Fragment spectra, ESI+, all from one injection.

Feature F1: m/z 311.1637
[95.086:2] [C7H11+]
[97.100:2] [C7H13+]
[125.099:2]
[135.042:15]
[136.049:1]
[161.096:40] [C11H13O+]
[162.101:4]
[164.149:2]
[177.054:5] [C10H9O3+]
[239.236:2]
[249.218:2]
[255.100:3] [C16H15O3+]
[261.224:2]
[263.243:1]
[277.213:3]
[279.237:4]
[280.238:2]
[311.166:100] [C20H23O3+ precursor]
Annotation?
[M+H]+ of C20H22O3: Avobenzone, COc1ccc(C(=O)CC(=O)c2ccc(C(C)(C)C)cc2)cc1. It comes off at 7.2 min.
Structure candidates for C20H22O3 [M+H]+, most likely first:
- Avobenzone, COc1ccc(C(=O)CC(=O)c2ccc(C(C)(C)C)cc2)cc1: 92%
- none of these: 8%

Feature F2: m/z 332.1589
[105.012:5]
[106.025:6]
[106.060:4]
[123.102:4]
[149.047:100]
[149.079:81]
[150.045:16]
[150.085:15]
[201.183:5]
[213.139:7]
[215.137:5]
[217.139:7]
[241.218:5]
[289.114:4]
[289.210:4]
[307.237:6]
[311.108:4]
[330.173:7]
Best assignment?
Not annotated. It comes off at 5.5 min.

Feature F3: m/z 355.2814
[95.087:2]
[107.086:1] [C8H11+]
[109.101:2] [C8H13+]
[121.102:2] [C9H13+]
[149.133:1] [C11H17+]
[161.130:1]
[163.148:1] [C12H19+]
[167.141:1]
[179.179:3] [C13H23+]
[181.155:1]
[245.227:10] [C18H29+]
[246.227:2]
[263.236:15] [C18H31O+]
[264.239:4]
[331.298:1]
[337.272:2] [C21H37O3+]
[353.269:2]
[355.280:100] [C21H39O4+ precursor]
What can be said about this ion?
Level 3: C21H38O4 | [M+H]+ | MG 18:2 or isomer. It comes off at 7.1 min.

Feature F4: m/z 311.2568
[95.084:18] [C7H11+]
[111.117:10] [C8H15+]
[123.113:9]
[135.044:9]
[141.126:16]
[161.097:17]
[183.137:34] [C11H19O2+]
[187.151:9]
[195.173:9] [C13H23O+]
[245.225:19] [C18H29+]
[246.233:12]
[251.239:12]
[263.233:12]
[264.236:18]
[279.233:100] [C18H31O2+]
[280.229:20]
[309.233:9]
[311.252:38]
What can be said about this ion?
Composition C19H35O3+; not identified further. It comes off at 7.3 min.

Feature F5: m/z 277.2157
[91.052:3]
[95.086:8] [C7H11+]
[109.102:4]
[121.101:4] [C9H13+]
[123.121:5]
[137.134:3]
[151.145:3]
[163.111:8] [C11H15O+]
[165.131:4]
[181.123:5] [C11H17O2+]
[195.137:12] [C12H19O2+]
[196.143:3]
[217.195:3] [C16H25+]
[219.173:3] [C15H23O+]
[221.150:3]
[223.169:3] [C14H23O2+]
[259.202:3]
[277.215:100] [C18H29O2+ precursor]
Annotation?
Composition C18H29O2+; not identified further. It comes off at 5.9 min.

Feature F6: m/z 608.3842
[87.044:5] [C4H7O2+]
[89.056:3]
[133.085:13] [C6H13O3+]
[177.111:12] [C8H17O4+]
[178.119:3]
[221.137:2] [C10H21O5+]
[265.158:2] [C19H21O+]
[267.153:5]
[283.131:2] [C18H19O3+]
[353.222:2]
[365.143:2]
[367.201:2]
[371.223:4]
[591.359:23] [C26H55O14+]
[592.358:8]
[593.361:4]
[594.359:2]
[608.383:100] [C26H58NO14+ precursor]
Best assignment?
[M+NH4]+ of C26H54O14: HO-PEG13-OH, OCCOCCOCCOCCOCCOCCOCCOCCOCCOCCOCCOCCOCCO. It comes off at 2.9 min.
Structure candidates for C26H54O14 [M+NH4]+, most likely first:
- HO-PEG13-OH, OCCOCCOCCOCCOCCOCCOCCOCCOCCOCCOCCOCCOCCO: 100%
- none of these: 0%

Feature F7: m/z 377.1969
[114.085:2]
[165.094:2]
[167.076:3]
[167.144:2]
[184.071:6]
[197.232:2]
[219.133:2]
[243.170:2]
[255.222:2]
[268.092:3]
[271.086:4]
[297.239:100] [C16H34NaO3+]
[298.242:13]
[299.242:2]
[334.206:2]
[341.248:2]
[343.261:2]
[377.193:11] [C16H34NaO6S+ precursor]
Identity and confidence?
Likely formula C16H34O6S ([M+Na]+, ion C16H34NaO6S+). Class: Organic sulfuric acids and derivatives. It comes off at 5.9 min.
Structure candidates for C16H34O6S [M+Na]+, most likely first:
- 2-(2-dodecoxyethoxy)ethyl hydrogen sulfate, CCCCCCCCCCCCOCCOCCOS(=O)(=O)O: 46%
- none of these: 54%

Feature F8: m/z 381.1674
[95.045:8]
[197.081:6]
[229.126:6]
[237.032:7] [C10H6FN2O4+]
[249.117:12]
[305.138:6]
[319.180:6]
[345.149:25] [C16H18FN6O2+]
[346.141:7]
[361.179:10]
[362.192:6]
[362.239:6]
[363.157:44] [C16H20FN6O3+]
[364.158:9]
[365.194:7]
[373.117:6]
[379.218:7]
[381.169:100] [C16H22FN6O4+ precursor]
Which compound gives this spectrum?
C16H22FN6O4+ fits the precursor and fragments; [M+H]+ of C16H21FN6O4. Structure not assigned. It comes off at 2.8 min.

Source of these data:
Organism or sample type: Homo sapiens
Acquired on: maXis
Preparation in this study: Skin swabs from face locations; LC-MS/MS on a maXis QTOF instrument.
Material: facial skin swab
Treatment: no cleanser (washout, water only)
Time: end of washout, week 4
Data set: Colgate facial cleanser longitudinal study Skin samples
Tags: Facial cleanser, skin, temporal
